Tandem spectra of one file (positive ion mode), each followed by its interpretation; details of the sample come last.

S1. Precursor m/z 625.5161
91.0541   46 [C7H7+],
93.0698   43 [C7H9+],
95.0854   79 [C7H11+],
97.1010   30 [C7H13+],
105.0697   42 [C8H9+],
107.0854   32 [C8H11+],
109.1009   42 [C8H13+],
119.0853   55 [C9H11+],
121.1009   57 [C9H13+],
133.1009   38 [C10H13+],
135.1165   41 [C10H15+],
203.1788   29 [C15H23+],
339.2886   100 [C21H39O3+],
625.5193   31 [C41H69O4+ (precursor)]
Result: Likely formula C41H70O5 ([M+H-H2O]+, ion C41H69O4+). RT 3985 s.

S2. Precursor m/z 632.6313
95.0855   2,
252.2679   14 [C17H34N+],
253.2714   9,
264.2680   100 [C18H34N+],
265.2713   76,
282.2786   24 [C18H36NO+],
283.2819   18,
368.3874   2,
369.3914   3,
615.6253   4
Result: [M+H-H2O]+ of Cer 18:1;O2/24:0, C42H83NO3 (rule-based lipid annotation). Double-bond positions are not determined. RT 3801 s.

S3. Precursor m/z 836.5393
91.0540   8 [C7H7+],
95.0854   10 [C7H11+],
109.1010   10 [C8H13+],
184.0728   66,
252.2678   19 [C17H34N+],
264.2679   100 [C18H34N+],
278.2838   18 [C19H36N+],
282.2776   7 [C18H36NO+],
290.2834   92 [C20H36N+],
292.2983   11 [C20H38N+],
341.3043   16 [C21H41O3+],
651.5323   48,
656.6328   20,
658.6463   8
Result: Level 3: PS 40:6 | C46H78NO10P | [M+H]+. Only the total of carbons and double bonds is known. RT 3778 s.

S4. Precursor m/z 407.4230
95.0854   100 [C7H11+],
97.1009   51 [C7H13+],
99.0801   10 [C6H11O+],
109.1009   61 [C8H13+],
110.1040   2,
111.1167   27 [C8H15+],
123.1165   31 [C9H15+],
125.1323   6 [C9H17+],
137.1323   10 [C10H17+],
151.1483   2,
289.9899   2,
407.4240   10 [C28H55O+ (precursor)]
Result: Likely formula C28H54O ([M+H]+, ion C28H55O+). RT 3835 s.

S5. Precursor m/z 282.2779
95.0854   12 [C7H11+],
97.1011   18 [C7H13+],
100.0756   7 [C5H10NO+],
109.1010   9 [C8H13+],
111.1167   13 [C8H15+],
114.0912   13 [C6H12NO+],
121.1010   9 [C9H13+],
128.1068   10 [C7H14NO+],
135.1166   14 [C10H15+],
149.1322   13 [C11H17+],
163.1478   8,
247.2415   38 [C18H31+ (H2O + NH3 lost)],
265.2521   33 [C18H33O+ (NH3 lost)],
282.2787   100 [C18H36NO+ (precursor)]
Result: Composition C18H36NO+; not identified further. Class: Fatty Acyls. RT 3874 s.

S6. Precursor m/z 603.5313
93.0698   25 [C7H9+],
95.0854   100 [C7H11+],
97.1011   52 [C7H13+],
107.0854   25 [C8H11+],
109.1010   66 [C8H13+],
111.1167   29 [C8H15+],
121.1010   76 [C9H13+],
123.1166   27 [C9H15+],
135.1166   77 [C10H15+],
149.1322   36 [C11H17+],
163.1478   15 [C12H19+],
247.2414   25 [C18H31+],
265.2520   55 [C18H33O+],
603.5335   89 [C39H71O4+ (precursor)]
Result: Likely formula C39H72O5 ([M+H-H2O]+, ion C39H71O4+). RT 4017 s.

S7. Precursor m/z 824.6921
252.2679   21 [C17H34N+],
264.2679   100 [C18H34N+],
266.2836   4 [C18H36N+],
278.2836   14 [C19H36N+],
282.2784   9 [C18H36NO+],
292.2992   5 [C20H38N+],
398.3983   3,
632.6318   3,
644.6320   13 [C43H82NO2+],
646.6481   6 [C43H84NO2+],
662.6422   3
Result: Lipid: HexCer 18:1;O2/25:1 (C49H93NO8, [M+H]+). RT 3825 s.

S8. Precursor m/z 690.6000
91.0540   19 [C7H7+],
95.0854   72 [C7H11+],
97.1011   20 [C7H13+],
105.0697   30 [C8H9+],
107.0854   20 [C8H11+],
109.1008   50 [C8H13+],
119.0851   33 [C9H11+],
121.1009   35 [C9H13+],
133.1006   27 [C10H13+],
135.1164   25 [C10H15+],
203.1783   22 [C15H23+],
315.2661   28 [C22H35O+],
341.3037   100 [C21H41O3+],
389.3039   36 [C25H41O3+]
Result: Best ion formula, uncertain: C43H80NO5+. RT 3792 s.

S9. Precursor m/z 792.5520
91.0539   10 [C7H7+],
93.0698   9 [C7H9+],
95.0854   15 [C7H11+],
109.1011   9 [C8H13+],
117.0694   7 [C9H9+],
131.0855   11 [C10H11+],
184.0728   92 [C5H15NO4P+],
185.0763   18,
264.2679   100 [C18H34N+],
294.3144   8 [C20H40N+],
341.3014   8,
354.2780   7 [C24H36NO+],
630.6118   9,
651.5325   83 [C43H71O4+]
Result: Composition C45H79NO8P+; not identified further. RT 3786 s.

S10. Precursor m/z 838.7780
95.0854   100 [C7H11+],
97.1010   36 [C7H13+],
109.1008   80 [C8H13+],
111.1167   9 [C8H15+],
123.1164   24 [C9H15+],
137.1322   18 [C10H17+],
151.1482   7 [C11H19+],
184.0727   97,
239.2367   18 [C16H31O+],
537.4890   19 [C34H65O4+],
551.5057   43,
565.5170   91 [C36H69O4+],
579.5309   11 [C37H71O4+],
773.5312   9
Result: Level 3: TG 49:0 | C52H100O6 | [M+NH4]+. RT 4309 s.

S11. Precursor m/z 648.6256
91.0545   5 [C7H7+],
93.0695   6 [C7H9+],
95.0852   12 [C7H11+],
105.0693   7 [C8H9+],
106.8480   5,
109.1014   5 [C8H13+],
119.0850   6 [C9H11+],
121.1009   7 [C9H13+],
123.1165   6 [C9H15+],
252.2675   23 [C17H34N+],
264.2678   100 [C18H34N+],
282.2775   12 [C18H36NO+],
630.6220   6,
633.7170   4
Result: Cer 18:1;O2/24:1, C42H81NO3, [M+H]+; ceramide by its class-specific fragments. RT 3822 s.

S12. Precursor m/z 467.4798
95.0853   48 [C7H11+],
97.1010   68 [C7H13+],
103.0751   86 [C5H11O2+],
109.1009   44 [C8H13+],
117.0906   37 [C6H13O2+],
121.1008   45 [C9H13+],
125.0957   41 [C8H13O+],
135.1165   55 [C10H15+],
139.1113   48 [C9H15O+],
149.1320   47 [C11H17+],
153.1270   42 [C10H17O+],
163.1476   36 [C12H19+],
167.1425   30 [C11H19O+],
467.4810   100 [C31H63O2+ (precursor)]
Result: Best ion formula, uncertain: C31H63O2+. RT 4007 s.

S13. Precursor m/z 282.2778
95.0854   11 [C7H11+],
97.1010   16 [C7H13+],
100.0755   7 [C5H10NO+],
109.1010   9 [C8H13+],
111.1167   12 [C8H15+],
114.0911   13 [C6H12NO+],
121.1009   9 [C9H13+],
128.1067   10 [C7H14NO+],
135.1165   13 [C10H15+],
149.1322   12 [C11H17+],
163.1478   8,
247.2414   37 [C18H31+ (H2O + NH3 lost)],
265.2519   32 [C18H33O+ (NH3 lost)],
282.2786   100 [C18H36NO+ (precursor)]
Result: Composition C18H36NO+; not identified further. Class: Fatty Acyls. RT 3936 s.

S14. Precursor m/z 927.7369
95.0854   3 [C7H11+],
97.1012   1 [C7H13+],
109.1011   2 [C8H13+],
121.1011   1 [C9H13+],
239.2365   1 [C16H31O+],
265.2524   2 [C18H33O+],
351.2290   11 [C22H32NaO2+],
577.5185   19,
599.5002   15,
623.5014   8,
645.4844   18,
649.5184   6,
671.5004   16 [C43H68NaO4+],
927.7380   100 [C59H100NaO6+ (precursor)]
Result: Best ion formula, uncertain: C59H100NaO6+. RT 4223 s.

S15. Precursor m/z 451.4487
95.0854   30 [C7H11+],
97.1010   100 [C7H13+],
103.0753   6 [C5H11O2+],
109.1010   21 [C8H13+],
111.1167   44 [C8H15+],
123.1165   14 [C9H15+],
125.1321   9 [C9H17+],
135.1165   5 [C10H15+],
137.1328   4 [C10H17+],
149.1323   6 [C11H17+],
153.1265   4 [C10H17O+],
163.1478   5 [C12H19+],
397.4031   33 [C26H53O2+ (C4H6 lost)],
451.4492   34 [C30H59O2+ (precursor)]
Result: Precursor ion composition C30H59O2+; no structure assigned. RT 4066 s.

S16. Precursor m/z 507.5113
95.0854   43 [C7H11+],
97.1010   33 [C7H13+],
109.1009   32 [C8H13+],
111.1166   19 [C8H15+],
121.1007   8 [C9H13+],
123.1165   19 [C9H15+],
125.0956   8 [C8H13O+],
135.1166   13 [C10H15+],
137.1320   8 [C10H17+],
139.1113   10 [C9H15O+],
149.1320   11 [C11H17+],
153.1269   8 [C10H17O+],
453.4658   61 [C30H61O2+ (C4H6 lost)],
507.5121   100 [C34H67O2+ (precursor)]
Result: Best ion formula, uncertain: C34H67O2+. RT 4130 s.

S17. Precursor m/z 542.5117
115.0751   100 [C6H11O2+],
129.0906   98 [C7H13O2+],
214.9906   5,
279.6942   5,
397.4027   10 [C26H53O2+],
408.8917   5,
411.4185   9 [C27H55O2+],
451.4483   49 [C30H59O2+ (C3H9NO2 lost)],
465.4648   59 [C31H61O2+ (C2H7NO2 lost)]
Result: Best ion formula, uncertain: C33H68NO4+. RT 3877 s.

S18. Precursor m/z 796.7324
95.0853   21 [C7H11+],
97.1010   6 [C7H13+],
109.1009   14 [C8H13+],
111.1164   4 [C8H15+],
123.1165   12 [C9H15+],
137.1318   6 [C10H17+],
184.0727   4,
211.2045   9 [C14H27O+],
239.2362   14 [C16H31O+],
264.2677   11 [C18H34N+],
495.4384   4,
523.4707   100 [C33H63O4+],
537.4857   8 [C34H65O4+],
551.5026   53 [C35H67O4+]
Result: Lipid: TG 46:0 (C49H94O6, [M+NH4]+). RT 4234 s.

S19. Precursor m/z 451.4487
95.0855   100 [C7H11+],
97.1011   64 [C7H13+],
103.0752   24 [C5H11O2+],
109.1011   67 [C8H13+],
111.1168   33 [C8H15+],
121.1012   18 [C9H13+],
123.1167   33 [C9H15+],
135.1167   19 [C10H15+],
137.1319   15 [C10H17+],
139.1114   16 [C9H15O+],
149.1324   16 [C11H17+],
163.1477   14 [C12H19+],
397.4032   54 [C26H53O2+ (C4H6 lost)],
451.4516   30 [C30H59O2+ (precursor)]
Result: Formula only (level 4): ion C30H59O2+; adduct uncertain. RT 4197 s.

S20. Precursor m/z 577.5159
93.0698   16 [C7H9+],
95.0854   100 [C7H11+],
97.1011   37 [C7H13+],
107.0854   14 [C8H11+],
109.1010   65 [C8H13+],
111.1167   13 [C8H15+],
121.1010   36 [C9H13+],
123.1166   25 [C9H15+],
135.1166   31 [C10H15+],
137.1322   9 [C10H17+],
149.1322   15 [C11H17+],
247.2414   6 [C18H31+],
265.2518   7 [C18H33O+],
577.5177   8 [C37H69O4+ (precursor)]
Result: Composition C37H69O4+; not identified further. Class: Glycerolipids. RT 4289 s.

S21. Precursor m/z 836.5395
91.0539   7 [C7H7+],
93.0698   8 [C7H9+],
95.0854   22 [C7H11+],
97.1008   9 [C7H13+],
107.0852   6 [C8H11+],
109.1008   11 [C8H13+],
111.1161   6 [C8H15+],
119.0850   8 [C9H11+],
120.9656   28,
135.1162   7 [C10H15+],
164.0077   21,
184.0727   100 [C5H15NO4P+],
185.0763   10,
341.3037   6 [C21H41O3+]
Result: Likely formula C46H78NO10P ([M+H]+, ion C46H79NO10P+). RT 3976 s.

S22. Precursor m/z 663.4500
95.0854   5,
97.1011   2,
109.1009   3,
123.1164   2,
125.0593   4,
143.0697   3,
439.2023   20 [C26H32O4P+],
495.2644   100 [C30H40O4P+],
551.3273   45 [C34H48O4P+],
607.3900   7 [C38H56O4P+ (C4H8 lost)]
Result: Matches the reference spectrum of Tris(2,4-di-tert-butylphenyl)phosphate. Formula C42H63O4P, ion [M+H]+, structure c1cc(C(C)(C)C)cc(C(C)(C)C)c1OP(=O)(Oc1ccc(C(C)(C)C)cc1C(C)(C)C)Oc1ccc(C(C)(C)C)cc1C(C)(C)C. RT 4085 s.

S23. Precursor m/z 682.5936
95.0853   28 [C7H11+],
97.1009   12 [C7H13+],
109.1009   19 [C8H13+],
111.1167   6 [C8H15+],
121.1007   10 [C9H13+],
123.1165   11 [C9H15+],
135.1163   10 [C10H15+],
239.2362   13 [C16H31O+],
247.2412   6 [C18H31+],
265.2519   20 [C18H33O+],
381.2995   5 [C23H41O4+],
383.3145   100 [C23H43O4+],
409.3299   79 [C25H45O4+],
577.5176   52 [C37H69O4+]
Result: Likely formula C41H76O6 ([M+NH4]+, ion C41H80NO6+). Class: Glycerolipids. RT 3907 s.

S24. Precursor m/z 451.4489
95.0854   17 [C7H11+],
97.1011   14 [C7H13+],
109.1010   14 [C8H13+],
111.1167   9 [C8H15+],
121.1013   4 [C9H13+],
123.1166   9 [C9H15+],
135.1167   4 [C10H15+],
137.1322   6 [C10H17+],
139.1111   4 [C9H15O+],
149.1320   4 [C11H17+],
153.1270   4 [C10H17O+],
167.1427   3 [C11H19O+],
397.4032   58 [C26H53O2+ (C4H6 lost)],
451.4497   100 [C30H59O2+ (precursor)]
Result: Level 4: C30H59O2+. RT 4255 s.

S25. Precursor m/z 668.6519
95.0852   6 [C7H11+],
139.8160   5,
159.1371   9 [C9H19O2+],
173.1535   23 [C10H21O2+],
199.1688   24 [C12H23O2+],
213.1844   30 [C13H25O2+],
224.1785   5,
227.1999   100 [C14H27O2+],
241.2160   13 [C15H29O2+],
255.2294   9,
443.1114   7,
479.4815   50 [C32H63O2+],
493.4977   25 [C33H65O2+],
507.5131   15 [C34H67O2+]
Result: Best ion formula, uncertain: C42H86NO4+. RT 4236 s.

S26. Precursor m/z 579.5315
95.0854   49 [C7H11+],
97.1010   20 [C7H13+],
109.1010   35 [C8H13+],
111.1167   9 [C8H15+],
123.1165   21 [C9H15+],
125.1321   3 [C9H17+],
137.1321   10 [C10H17+],
151.1479   4 [C11H19+],
165.1632   3 [C12H21+],
221.2257   2 [C16H29+],
239.2363   14 [C16H31O+],
249.2569   2,
267.2675   8 [C18H35O+],
579.5335   100 [C37H71O4+ (precursor)]
Result: Composition C37H71O4+; not identified further. Class: Glycerolipids. RT 3808 s.

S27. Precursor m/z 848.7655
95.0854   27 [C7H11+],
97.1009   14 [C7H13+],
109.1009   18 [C8H13+],
121.1008   15 [C9H13+],
123.1165   10 [C9H15+],
135.1164   14 [C10H15+],
237.2204   14 [C16H29O+],
239.2366   11 [C16H31O+],
265.2516   20 [C18H33O+],
549.4861   100 [C35H65O4+],
551.5027   10 [C35H67O4+],
575.5013   78 [C37H67O4+],
577.5174   77 [C37H69O4+],
603.5325   13 [C39H71O4+]
Result: Lipid: TG 50:2 (C53H98O6, [M+NH4]+). RT 4241 s.

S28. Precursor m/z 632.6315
252.2684   14 [C17H34N+],
264.2684   100 [C18H34N+],
265.2720   3,
282.2789   20 [C18H36NO+],
292.2997   5 [C20H38N+],
368.3885   2
Result: [M+H-H2O]+ of Cer 18:1;O2/24:0, C42H83NO3 (rule-based lipid annotation). Double-bond positions are not determined. RT 3938 s.

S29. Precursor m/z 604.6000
236.2366   4,
252.2680   13 [C17H34N+],
264.2680   100 [C18H34N+],
282.2785   19 [C18H36NO+],
340.3567   2
Result: Level 3: Cer 18:1;O2/22:0 | C40H79NO3 | [M+H-H2O]+. Double-bond positions are not determined. RT 3841 s.

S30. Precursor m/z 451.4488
95.0854   15 [C7H11+],
97.1010   14 [C7H13+],
109.1010   12 [C8H13+],
111.1166   7 [C8H15+],
123.1165   8 [C9H15+],
125.1324   3 [C9H17+],
135.1164   3 [C10H15+],
137.1319   3 [C10H17+],
139.1113   4 [C9H15O+],
149.1321   3 [C11H17+],
153.1274   3 [C10H17O+],
163.1477   3 [C12H19+],
397.4034   51 [C26H53O2+ (C4H6 lost)],
451.4498   100 [C30H59O2+ (precursor)]
Result: The ion is best explained as C30H59O2+. RT 3980 s.

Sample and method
Species: Mus musculus
Instrument: LTQ Orbitrap Velos
Study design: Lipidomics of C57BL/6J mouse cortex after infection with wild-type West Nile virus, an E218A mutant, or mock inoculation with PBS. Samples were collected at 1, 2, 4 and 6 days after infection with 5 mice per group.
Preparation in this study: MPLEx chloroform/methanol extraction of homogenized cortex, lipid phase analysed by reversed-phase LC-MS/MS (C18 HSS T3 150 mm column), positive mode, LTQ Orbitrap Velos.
Sample metadata: material: brain cortex; treatment: wild-type West Nile virus; strain: C57BL/6J; method: LC-MS/MS lipidomics, positive mode, C18 150 mm; extract: MPLEx chloroform/methanol, lipid phase; time: 1 days
Project: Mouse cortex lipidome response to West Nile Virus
